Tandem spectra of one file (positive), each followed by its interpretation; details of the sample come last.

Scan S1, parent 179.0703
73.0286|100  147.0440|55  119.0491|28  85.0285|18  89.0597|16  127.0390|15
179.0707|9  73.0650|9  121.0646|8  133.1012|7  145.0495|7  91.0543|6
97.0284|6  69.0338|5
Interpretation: The ion is C10H11O3+. Confidence 1.00. tR 87 s.
Assigned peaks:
- 69.0338 = C4H5O+ (loss of C6H6O2)
- 73.0286 = C3H5O2+ (loss of C7H6O)
- 85.0285 = C4H5O2+ (loss of C6H6O)
- 91.0543 = C7H7+ (loss of C3H4O3)
- 97.0284 = C5H5O2+ (loss of C5H6O)
- 119.0491 = C8H7O+ (loss of C2H4O2)
- 121.0646 = C8H9O+ (loss of C2H2O2)
- 127.0390 = C6H7O3+ (loss of C4H4)
- 147.0440 = C9H7O2+ (loss of CH4O)
- 179.0707 = precursor

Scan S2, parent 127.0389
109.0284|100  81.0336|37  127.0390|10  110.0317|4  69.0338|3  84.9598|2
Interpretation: The ion is C6H7O3+. Confidence 1.00. tR 88 s.
Assigned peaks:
- 81.0336 = C5H5O+ (loss of CH2O2)
- 109.0284 = C6H5O2+ (loss of H2O)
- 127.0390 = precursor

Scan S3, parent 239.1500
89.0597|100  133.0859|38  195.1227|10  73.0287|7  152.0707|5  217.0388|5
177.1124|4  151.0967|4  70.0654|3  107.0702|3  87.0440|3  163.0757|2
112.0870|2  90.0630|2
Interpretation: The ion is C10H23O6+. Possibly formed in the source. Confidence 1.00. tR 88 s.
Assigned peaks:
- 73.0287 = C3H5O2+ (loss of C7H18O4)
- 89.0597 = C4H9O2+ (loss of C6H14O4)
- 133.0859 = C6H13O3+ (loss of C4H10O3)
- 177.1124 = C8H17O4+ (loss of C2H6O2)
- 195.1227 = C8H19O5+ (loss of C2H4O)

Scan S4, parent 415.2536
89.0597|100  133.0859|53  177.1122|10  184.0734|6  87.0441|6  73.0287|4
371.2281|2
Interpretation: Tentative: Nonaethylene glycol (C18H38O10, [M+H]+), OCCOCCOCCOCCOCCOCCOCCOCCOCCO, or a close isomer. tR 90 s.
Assigned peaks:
- 87.0441 = C4H7O2+
- 89.0597 = C4H9O2+
- 133.0859 = C6H13O3+
- 177.1122 = C8H17O4+
- 371.2281 = C16H35O9+ (loss of C2H4O)

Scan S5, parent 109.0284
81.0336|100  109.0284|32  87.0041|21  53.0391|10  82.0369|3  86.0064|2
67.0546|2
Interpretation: The ion is C6H5O2+. Possibly formed in the source. Confidence 1.00. tR 94 s.
Assigned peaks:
- 53.0391 = C4H5+ (loss of C2O2)
- 81.0336 = C5H5O+ (loss of CO)
- 109.0284 = precursor

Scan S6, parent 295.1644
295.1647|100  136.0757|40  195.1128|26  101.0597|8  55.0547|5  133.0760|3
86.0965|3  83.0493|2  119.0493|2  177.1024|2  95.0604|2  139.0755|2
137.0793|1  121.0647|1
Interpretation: The ion is C15H23N2O4+. Confidence 1.00. tR 95 s.
Assigned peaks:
- 55.0547 = C4H7+
- 83.0493 = C5H7O+
- 86.0965 = C5H12N+
- 95.0604 = C5H7N2+
- 101.0597 = C5H9O2+ (loss of C10H14N2O2)
- 119.0493 = C8H7O+ (loss of C7H16N2O3)
- 133.0760 = C8H9N2+ (loss of C7H14O4)
- 136.0757 = C8H10NO+ (loss of C7H13NO3)
- 139.0755 = C8H11O2+ (loss of C7H12N2O2)
- 177.1024 = C10H13N2O+ (loss of C5H10O3)
- 195.1128 = C10H15N2O2+ (loss of C5H8O2)
- 295.1647 = precursor

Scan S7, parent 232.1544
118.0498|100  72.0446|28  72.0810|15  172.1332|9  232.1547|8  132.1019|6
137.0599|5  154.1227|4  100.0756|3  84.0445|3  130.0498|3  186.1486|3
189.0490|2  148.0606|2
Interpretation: The ion is C11H22NO4+. Confidence 0.99. tR 97 s.
Assigned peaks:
- 72.0446 = C3H6NO+ (loss of C8H16O3)
- 72.0810 = C4H10N+ (loss of C7H12O4)
- 118.0498 = C4H8NO3+ (loss of C7H14O)
- 132.1019 = C6H14NO2+ (loss of C5H8O2)
- 137.0599 = C8H9O2+ (loss of C3H13NO2)
- 154.1227 = C9H16NO+ (loss of C2H6O3)
- 172.1332 = C9H18NO2+ (loss of C2H4O2)
- 232.1547 = precursor

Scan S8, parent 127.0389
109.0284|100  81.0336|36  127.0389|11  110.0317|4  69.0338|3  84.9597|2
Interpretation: The ion is C6H7O3+. Confidence 1.00. tR 98 s.
Assigned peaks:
- 81.0336 = C5H5O+ (loss of CH2O2)
- 109.0284 = C6H5O2+ (loss of H2O)
- 127.0389 = precursor

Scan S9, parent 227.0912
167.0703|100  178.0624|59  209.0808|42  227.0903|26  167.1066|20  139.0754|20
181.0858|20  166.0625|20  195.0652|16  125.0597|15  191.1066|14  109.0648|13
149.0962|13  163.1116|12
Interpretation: C11H15O5+; most likely C11H14O5 as [M+H]+. No structure assigned. Confidence 0.82. tR 100 s.
Assigned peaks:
- 109.0648 = C7H9O+ (loss of C4H6O4)
- 125.0597 = C7H9O2+ (loss of C4H6O3)
- 139.0754 = C8H11O2+ (loss of C3H4O3)
- 149.0962 = C10H13O+ (loss of CH2O4)
- 166.0625 = C9H10O3+•
- 167.0703 = C9H11O3+ (loss of C2H4O2)
- 178.0624 = C10H10O3+•
- 181.0858 = C10H13O3+ (loss of CH2O2)
- 195.0652 = C10H11O4+ (loss of CH4O)
- 209.0808 = C11H13O4+ (loss of H2O)
- 227.0903 = precursor

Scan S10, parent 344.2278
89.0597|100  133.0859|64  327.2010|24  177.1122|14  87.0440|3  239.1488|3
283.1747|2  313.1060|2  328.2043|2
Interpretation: heptaethylene glycol, OCCOCCOCCOCCOCCOCCOCCO; C14H30O8, [M+NH4]+. No standard was run. Class: Organooxygen compounds. Confidence 0.96. tR 100 s.
Assigned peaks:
- 89.0597 = C4H9O2+ from *CCOCCO
- 133.0859 = C6H13O3+ from *CCOCCOCCO
- 177.1122 = C8H17O4+ from *CCOCCOCCOCCO
- 327.2010 = C14H31O8+ (loss of NH3)
Candidates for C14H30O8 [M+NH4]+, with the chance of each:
- 0.96 heptaethylene glycol, OCCOCCOCCOCCOCCOCCOCCO
- 0.04 other

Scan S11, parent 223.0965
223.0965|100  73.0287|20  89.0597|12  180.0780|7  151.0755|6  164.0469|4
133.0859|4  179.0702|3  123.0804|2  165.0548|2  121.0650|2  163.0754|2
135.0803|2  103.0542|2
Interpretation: The ion is C12H15O4+. Confidence 1.00. tR 102 s.
Assigned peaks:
- 73.0287 = C3H5O2+ (loss of C9H10O2)
- 89.0597 = C4H9O2+ (loss of C8H6O2)
- 103.0542 = C8H7+ (loss of C4H8O4)
- 121.0650 = C8H9O+ (loss of C4H6O3)
- 123.0804 = C8H11O+ (loss of C4H4O3)
- 135.0803 = C9H11O+ (loss of C3H4O3)
- 151.0755 = C9H11O2+ (loss of C3H4O2)
- 163.0754 = C10H11O2+ (loss of C2H4O2)
- 164.0469 = C9H8O3+•
- 165.0548 = C9H9O3+ (loss of C3H6O)
- 179.0702 = C10H11O3+ (loss of C2H4O)
- 180.0780 = C10H12O3+•
- 223.0965 = precursor

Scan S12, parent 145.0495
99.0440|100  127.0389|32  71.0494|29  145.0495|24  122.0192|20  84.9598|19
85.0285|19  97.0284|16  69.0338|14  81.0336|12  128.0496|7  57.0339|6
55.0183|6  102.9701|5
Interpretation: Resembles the [M+H-H2O]+ spectrum of Monomethyl glutaric acid (COC(=O)CCCC(=O)O, m/z 129.0546); the precursor differs by +O. That gives C6H9O4+. Treat the relationship as a lead only. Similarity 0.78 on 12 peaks. tR 103 s.
Assigned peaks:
- 55.0183 = C3H3O+ (loss of C3H6O3)
- 57.0339 = C3H5O+ (loss of C3H4O3)
- 69.0338 = C4H5O+ (loss of C2H4O3)
- 71.0494 = C4H7O+ (loss of C2H2O3)
- 81.0336 = C5H5O+ (loss of CH2O2 + H2O)
- 85.0285 = C4H5O2+ (loss of C2H4O2)
- 97.0284 = C5H5O2+ (loss of CH4O2)
- 99.0440 = C5H7O2+ (loss of CH2O2)
- 127.0389 = C6H7O3+ (loss of H2O)
- 145.0495 = precursor

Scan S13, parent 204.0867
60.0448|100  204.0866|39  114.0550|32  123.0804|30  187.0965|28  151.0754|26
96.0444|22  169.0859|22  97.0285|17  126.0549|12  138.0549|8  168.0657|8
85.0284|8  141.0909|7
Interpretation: The ion is C8H14NO5+. Confidence 0.98. tR 103 s.
Assigned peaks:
- 60.0448 = C2H6NO+ (loss of C6H8O4)
- 85.0284 = C4H5O2+ (loss of C4H9NO3)
- 96.0444 = C5H6NO+ (loss of C3H8O4)
- 97.0285 = C5H5O2+ (loss of C3H9NO3)
- 114.0550 = C5H8NO2+ (loss of C3H6O3)
- 126.0549 = C6H8NO2+ (loss of C2H6O3)
- 138.0549 = C7H8NO2+ (loss of CH6O3)
- 168.0657 = C8H10NO3+ (loss of 2 H2O)
- 204.0866 = precursor

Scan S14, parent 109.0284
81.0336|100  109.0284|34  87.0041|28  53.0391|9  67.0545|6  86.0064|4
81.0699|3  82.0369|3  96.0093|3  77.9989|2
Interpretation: The ion is C6H5O2+. Confidence 1.00. tR 105 s.
Assigned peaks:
- 53.0391 = C4H5+ (loss of C2O2)
- 81.0336 = C5H5O+ (loss of CO)
- 109.0284 = precursor
Candidates, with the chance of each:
- 0.27 1,4-benzoquinone, O=C1C=CC(=O)C=C1 as [M+H]+
- 0.10 5-Hydroxymethyl-2-furancarboxaldehyde, O=Cc1ccc(CO)o1 as [M+H-H2O]+
- 0.06 1,2-Benzoquinone, O=C1C=CC=CC1=O as [M+H]+
- 0.57 other

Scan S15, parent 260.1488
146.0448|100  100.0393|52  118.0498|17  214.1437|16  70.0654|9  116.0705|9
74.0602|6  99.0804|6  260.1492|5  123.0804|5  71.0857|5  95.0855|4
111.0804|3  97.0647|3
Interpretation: C12H22NO5+; most likely C12H21NO5 as [M+H]+. No structure assigned. Class: Carboxylic acids and derivatives. Confidence 0.93. tR 107 s.
Assigned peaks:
- 70.0654 = C4H8N+ (loss of C8H14O5)
- 71.0857 = C5H11+ (loss of C7H11NO5)
- 74.0602 = C3H8NO+ (loss of C9H14O4)
- 99.0804 = C6H11O+ (loss of C6H11NO4)
- 100.0393 = C4H6NO2+ (loss of C8H16O3)
- 116.0705 = C5H10NO2+ (loss of C7H12O3)
- 118.0498 = C4H8NO3+ (loss of C8H14O2)
- 123.0804 = C8H11O+ (loss of C4H11NO4)
- 146.0448 = C5H8NO4+ (loss of C7H14O)
- 214.1437 = C11H20NO3+ (loss of CH2O2)
- 260.1492 = precursor

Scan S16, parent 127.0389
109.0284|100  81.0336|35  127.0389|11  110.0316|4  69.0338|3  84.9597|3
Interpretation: The ion is C6H7O3+. Confidence 1.00. tR 109 s.
Assigned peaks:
- 81.0336 = C5H5O+ (loss of CH2O2)
- 109.0284 = C6H5O2+ (loss of H2O)
- 127.0389 = precursor

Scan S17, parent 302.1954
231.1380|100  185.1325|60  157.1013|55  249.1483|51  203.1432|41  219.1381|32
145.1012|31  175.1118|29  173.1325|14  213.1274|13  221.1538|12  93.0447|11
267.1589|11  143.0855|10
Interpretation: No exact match. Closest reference: 2-(6-hydroxyhexyl)-3-methylidenebutanedioic acid, C=C(C(=O)O)C(CCCCCCO)C(=O)O ([M+NH4]+ 248.1492), shifted by +54.0470 (+C4H6). So [M+NH4]+ of C15H24O5. The formula is firmer than the structure. tR 110 s.
Assigned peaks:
- 145.1012 = C11H13+ (loss of C4H15NO5)
- 157.1013 = C12H13+ (loss of C3H15NO5)
- 175.1118 = C12H15O+ (loss of C3H13NO4)
- 185.1325 = C14H17+ (loss of CH11NO5)
- 203.1432 = C14H19O+ (loss of CH9NO4)
- 213.1274 = C15H17O+ (loss of H11NO4)
- 221.1538 = C14H21O2+ (loss of CH7NO3)
- 231.1380 = C15H19O2+ (loss of H9NO3)
- 249.1483 = C15H21O3+ (loss of 2 H2O + NH3)
- 267.1589 = C15H23O4+ (loss of H2O + NH3)

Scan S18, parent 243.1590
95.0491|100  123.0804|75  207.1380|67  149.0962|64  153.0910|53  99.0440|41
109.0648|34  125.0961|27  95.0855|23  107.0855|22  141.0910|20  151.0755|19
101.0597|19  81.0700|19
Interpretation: C13H23O4+; most likely C13H22O4 as [M+H]+. No structure assigned. Confidence 0.94. tR 110 s.
Assigned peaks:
- 81.0700 = C6H9+ (loss of C7H14O4)
- 95.0491 = C6H7O+ (loss of C7H16O3)
- 95.0855 = C7H11+ (loss of C6H12O4)
- 99.0440 = C5H7O2+ (loss of C8H16O2)
- 101.0597 = C5H9O2+ (loss of C8H14O2)
- 107.0855 = C8H11+ (loss of C5H12O4)
- 109.0648 = C7H9O+ (loss of C6H14O3)
- 123.0804 = C8H11O+ (loss of C5H12O3)
- 125.0961 = C8H13O+ (loss of C5H10O3)
- 141.0910 = C8H13O2+ (loss of C5H10O2)
- 149.0962 = C10H13O+ (loss of C3H10O3)
- 153.0910 = C9H13O2+ (loss of C4H10O2)
- 207.1380 = C13H19O2+ (loss of 2 H2O)

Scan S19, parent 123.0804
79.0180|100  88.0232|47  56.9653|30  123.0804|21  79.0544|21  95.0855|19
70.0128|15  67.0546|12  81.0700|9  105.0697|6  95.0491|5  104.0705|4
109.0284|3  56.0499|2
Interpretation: C8H11O+; most likely C8H10O as [M+H]+. No structure assigned. Confidence 0.97. tR 110 s.
Assigned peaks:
- 67.0546 = C5H7+ (loss of C3H4O)
- 79.0180 = C5H3O+ (loss of C3H8)
- 79.0544 = C6H7+ (loss of C2H4O)
- 81.0700 = C6H9+ (loss of C2H2O)
- 95.0491 = C6H7O+ (loss of C2H4)
- 95.0855 = C7H11+ (loss of CO)
- 105.0697 = C8H9+ (loss of H2O)
- 123.0804 = precursor

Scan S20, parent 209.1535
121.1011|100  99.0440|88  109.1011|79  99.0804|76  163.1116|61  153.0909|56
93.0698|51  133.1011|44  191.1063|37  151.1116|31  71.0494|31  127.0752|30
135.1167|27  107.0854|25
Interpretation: The ion is C13H21O2+. Confidence 1.00. tR 117 s.
Assigned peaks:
- 71.0494 = C4H7O+ (loss of C9H14O)
- 93.0698 = C7H9+ (loss of C6H12O2)
- 99.0440 = C5H7O2+ (loss of C8H14)
- 99.0804 = C6H11O+ (loss of C7H10O)
- 107.0854 = C8H11+ (loss of C5H10O2)
- 109.1011 = C8H13+ (loss of C5H8O2)
- 121.1011 = C9H13+ (loss of C4H8O2)
- 127.0752 = C7H11O2+ (loss of C6H10)
- 133.1011 = C10H13+ (loss of C3H8O2)
- 135.1167 = C10H15+ (loss of C3H6O2)
- 151.1116 = C10H15O+ (loss of C3H6O)
- 153.0909 = C9H13O2+ (loss of C4H8)
- 163.1116 = C11H15O+ (loss of C2H6O)

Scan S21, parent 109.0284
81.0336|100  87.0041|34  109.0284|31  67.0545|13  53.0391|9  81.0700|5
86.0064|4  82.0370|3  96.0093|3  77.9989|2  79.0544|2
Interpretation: The ion is C6H5O2+. Confidence 1.00. tR 117 s.
Assigned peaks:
- 53.0391 = C4H5+ (loss of C2O2)
- 81.0336 = C5H5O+ (loss of CO)
- 109.0284 = precursor
Candidates, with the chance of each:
- 0.27 1,4-benzoquinone, O=C1C=CC(=O)C=C1 as [M+H]+
- 0.10 5-Hydroxymethyl-2-furancarboxaldehyde, O=Cc1ccc(CO)o1 as [M+H-H2O]+
- 0.06 1,2-Benzoquinone, O=C1C=CC=CC1=O as [M+H]+
- 0.57 other

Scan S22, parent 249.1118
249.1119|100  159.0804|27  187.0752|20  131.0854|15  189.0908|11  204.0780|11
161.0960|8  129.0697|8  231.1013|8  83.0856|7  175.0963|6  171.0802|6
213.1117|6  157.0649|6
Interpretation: The ion is C14H17O4+. Confidence 1.00. tR 119 s.
Assigned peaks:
- 83.0856 = C6H11+ (loss of C8H6O4)
- 129.0697 = C10H9+ (loss of C4H8O4)
- 131.0854 = C10H11+ (loss of C4H6O4)
- 157.0649 = C11H9O+ (loss of C3H8O3)
- 159.0804 = C11H11O+ (loss of C3H6O3)
- 161.0960 = C11H13O+ (loss of C3H4O3)
- 171.0802 = C12H11O+ (loss of C2H6O3)
- 187.0752 = C12H11O2+ (loss of C2H6O2)
- 189.0908 = C12H13O2+ (loss of C2H4O2)
- 204.0780 = C12H12O3+•
- 231.1013 = C14H15O3+ (loss of H2O)
- 249.1119 = precursor

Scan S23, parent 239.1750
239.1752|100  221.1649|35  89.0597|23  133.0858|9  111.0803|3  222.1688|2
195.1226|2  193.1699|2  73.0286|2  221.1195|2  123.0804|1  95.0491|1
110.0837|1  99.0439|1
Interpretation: The ion is C13H23N2O2+. Confidence 0.98. tR 120 s.
Assigned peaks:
- 73.0286 = C3H5O2+ (loss of C10H18N2)
- 111.0803 = C7H11O+ (loss of C6H12N2O)
- 123.0804 = C8H11O+ (loss of C5H12N2O)
- 193.1699 = C12H21N2+ (loss of CH2O2)
- 221.1649 = C13H21N2O+ (loss of H2O)
- 239.1752 = precursor

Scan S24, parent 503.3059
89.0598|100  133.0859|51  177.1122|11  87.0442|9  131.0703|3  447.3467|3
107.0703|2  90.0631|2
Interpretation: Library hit: undecaethylene glycol; C22H46O12; [M+H]+; C(COCCOCCOCCOCCO)OCCOCCOCCOCCOCCOCCO. tR 122 s.
Assigned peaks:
- 87.0442 = C4H7O2+
- 89.0598 = C4H9O2+ from *CCOCCO
- 107.0703 = C4H11O3+ from *OCCOCCO
- 131.0703 = C6H11O3+
- 133.0859 = C6H13O3+ from *CCOCCOCCO
- 177.1122 = C8H17O4+ from *CCOCCOCCOCCO

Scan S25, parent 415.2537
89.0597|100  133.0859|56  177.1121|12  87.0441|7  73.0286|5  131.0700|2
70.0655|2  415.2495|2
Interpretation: [M+H]+ of C18H38O10. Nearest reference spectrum Nonaethylene glycol, OCCOCCOCCOCCOCCOCCOCCOCCOCCO; the fit is partial, so an isomer is as likely. tR 124 s.
Assigned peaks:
- 87.0441 = C4H7O2+
- 89.0597 = C4H9O2+
- 131.0700 = C6H11O3+
- 133.0859 = C6H13O3+
- 177.1121 = C8H17O4+
- 415.2495 = precursor

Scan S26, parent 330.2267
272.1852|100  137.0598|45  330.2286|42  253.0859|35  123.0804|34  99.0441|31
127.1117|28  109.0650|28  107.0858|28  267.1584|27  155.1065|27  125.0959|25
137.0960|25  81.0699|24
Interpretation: The ion is C17H32NO5+. Confidence 0.92. tR 124 s.
Assigned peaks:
- 81.0699 = C6H9+
- 99.0441 = C5H7O2+
- 107.0858 = C8H11+
- 109.0650 = C7H9O+
- 123.0804 = C8H11O+
- 125.0959 = C8H13O+
- 127.1117 = C8H15O+
- 137.0598 = C8H9O2+ (loss of C9H23NO3)
- 137.0960 = C9H13O+ (loss of C8H19NO4)
- 155.1065 = C9H15O2+ (loss of C8H17NO3)
- 267.1584 = C15H23O4+ (loss of C2H9NO)
- 272.1852 = C14H26NO4+ (loss of C3H6O)
- 330.2286 = precursor

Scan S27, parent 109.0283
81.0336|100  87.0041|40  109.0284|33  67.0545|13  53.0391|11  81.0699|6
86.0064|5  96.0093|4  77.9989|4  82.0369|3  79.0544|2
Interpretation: The ion is C6H5O2+. Confidence 1.00. tR 129 s.
Assigned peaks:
- 53.0391 = C4H5+ (loss of C2O2)
- 81.0336 = C5H5O+ (loss of CO)
- 109.0284 = precursor
Candidates, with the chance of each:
- 0.27 1,4-benzoquinone, O=C1C=CC(=O)C=C1 as [M+H]+
- 0.10 5-Hydroxymethyl-2-furancarboxaldehyde, O=Cc1ccc(CO)o1 as [M+H-H2O]+
- 0.06 1,2-Benzoquinone, O=C1C=CC=CC1=O as [M+H]+
- 0.57 other

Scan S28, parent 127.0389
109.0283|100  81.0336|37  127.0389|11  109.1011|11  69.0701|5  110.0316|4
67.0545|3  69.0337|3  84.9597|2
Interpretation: The ion is C6H7O3+. Confidence 1.00. tR 131 s.
Assigned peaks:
- 81.0336 = C5H5O+ (loss of CH2O2)
- 109.0283 = C6H5O2+ (loss of H2O)
- 127.0389 = precursor

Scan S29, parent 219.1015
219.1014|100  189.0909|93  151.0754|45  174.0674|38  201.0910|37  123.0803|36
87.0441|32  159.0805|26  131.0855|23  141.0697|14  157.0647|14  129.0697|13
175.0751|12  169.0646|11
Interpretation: The ion is C13H15O3+. Confidence 1.00. tR 131 s.
Assigned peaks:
- 87.0441 = C4H7O2+ (loss of C9H8O)
- 123.0803 = C8H11O+ (loss of C5H4O2)
- 129.0697 = C10H9+ (loss of C3H6O3)
- 131.0855 = C10H11+ (loss of C3H4O3)
- 141.0697 = C11H9+ (loss of C2H6O3)
- 151.0754 = C9H11O2+ (loss of C4H4O)
- 157.0647 = C11H9O+ (loss of C2H6O2)
- 159.0805 = C11H11O+ (loss of C2H4O2)
- 169.0646 = C12H9O+ (loss of CH6O2)
- 174.0674 = C11H10O2+•
- 175.0751 = C11H11O2+ (loss of C2H4O)
- 189.0909 = C12H13O2+ (loss of CH2O)
- 201.0910 = C13H13O2+ (loss of H2O)
- 219.1014 = precursor

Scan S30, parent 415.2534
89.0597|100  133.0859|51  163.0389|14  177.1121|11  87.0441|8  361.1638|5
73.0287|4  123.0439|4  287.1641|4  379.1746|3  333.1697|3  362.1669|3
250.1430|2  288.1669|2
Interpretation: Nonaethylene glycol, OCCOCCOCCOCCOCCOCCOCCOCCOCCO or a close isomer (C18H38O10, [M+H]+). Confidence 0.92. tR 139 s.
Assigned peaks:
- 73.0287 = C3H5O2+
- 87.0441 = C4H7O2+
- 89.0597 = C4H9O2+
- 123.0439 = C7H7O2+
- 133.0859 = C6H13O3+
- 163.0389 = C9H7O3+
- 177.1121 = C8H17O4+
Candidates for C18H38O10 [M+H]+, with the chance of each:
- 0.50 Nonaethylene glycol, OCCOCCOCCOCCOCCOCCOCCOCCOCCO
- 0.50 other

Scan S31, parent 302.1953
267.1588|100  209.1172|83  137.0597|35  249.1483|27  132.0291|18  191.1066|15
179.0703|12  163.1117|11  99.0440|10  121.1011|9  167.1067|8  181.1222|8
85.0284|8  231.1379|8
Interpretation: C15H28NO5+; most likely C15H24O5 as [M+NH4]+. No structure assigned. Confidence 0.96. tR 139 s.
Assigned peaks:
- 85.0284 = C4H5O2+
- 99.0440 = C5H7O2+
- 121.1011 = C9H13+ (loss of C6H15NO5)
- 137.0597 = C8H9O2+ (loss of C7H19NO3)
- 163.1117 = C11H15O+ (loss of C4H13NO4)
- 167.1067 = C10H15O2+ (loss of C5H13NO3)
- 181.1222 = C11H17O2+ (loss of C4H11NO3)
- 191.1066 = C12H15O2+ (loss of C3H13NO3)
- 209.1172 = C12H17O3+ (loss of C3H11NO2)
- 231.1379 = C15H19O2+ (loss of H9NO3)
- 249.1483 = C15H21O3+ (loss of 2 H2O + NH3)
- 267.1588 = C15H23O4+ (loss of H2O + NH3)

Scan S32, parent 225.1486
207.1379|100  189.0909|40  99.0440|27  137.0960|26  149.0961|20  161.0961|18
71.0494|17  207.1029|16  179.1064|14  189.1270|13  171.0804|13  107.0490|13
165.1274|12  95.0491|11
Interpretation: C13H21O3+; most likely C13H20O3 as [M+H]+. No structure assigned. Confidence 0.92. tR 140 s.
Assigned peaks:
- 71.0494 = C4H7O+ (loss of C9H14O2)
- 95.0491 = C6H7O+ (loss of C7H14O2)
- 99.0440 = C5H7O2+ (loss of C8H14O)
- 107.0490 = C7H7O+ (loss of C6H14O2)
- 137.0960 = C9H13O+ (loss of C4H8O2)
- 149.0961 = C10H13O+ (loss of C3H8O2)
- 161.0961 = C11H13O+ (loss of C2H8O2)
- 165.1274 = C11H17O+ (loss of C2H4O2)
- 179.1064 = C11H15O2+ (loss of C2H6O)
- 189.1270 = C13H17O+ (loss of 2 H2O)
- 207.1379 = C13H19O2+ (loss of H2O)

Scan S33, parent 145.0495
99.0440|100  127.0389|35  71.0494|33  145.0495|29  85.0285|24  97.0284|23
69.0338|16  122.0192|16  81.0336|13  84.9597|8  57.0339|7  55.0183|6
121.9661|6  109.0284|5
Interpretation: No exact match. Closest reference: Monomethyl glutaric acid, COC(=O)CCCC(=O)O ([M+H-H2O]+ 129.0546), shifted by +15.9949 (+O). Ion formula C6H9O4+. Reads as an extra oxygen (hydroxylated or oxidized form). The link is tentative. tR 140 s.
Assigned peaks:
- 55.0183 = C3H3O+ (loss of C3H6O3)
- 57.0339 = C3H5O+ (loss of C3H4O3)
- 69.0338 = C4H5O+ (loss of C2H4O3)
- 71.0494 = C4H7O+ (loss of C2H2O3)
- 81.0336 = C5H5O+ (loss of CH2O2 + H2O)
- 85.0285 = C4H5O2+ (loss of C2H4O2)
- 97.0284 = C5H5O2+ (loss of CH4O2)
- 99.0440 = C5H7O2+ (loss of CH2O2)
- 127.0389 = C6H7O3+ (loss of H2O)
- 145.0495 = precursor

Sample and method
Source given for the study: environmental samples
Instrument: Q Exactive
Preparation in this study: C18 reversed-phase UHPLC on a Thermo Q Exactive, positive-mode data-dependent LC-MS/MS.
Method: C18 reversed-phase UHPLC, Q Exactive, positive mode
Dataset: EMP 500 Metabolomics
Accession: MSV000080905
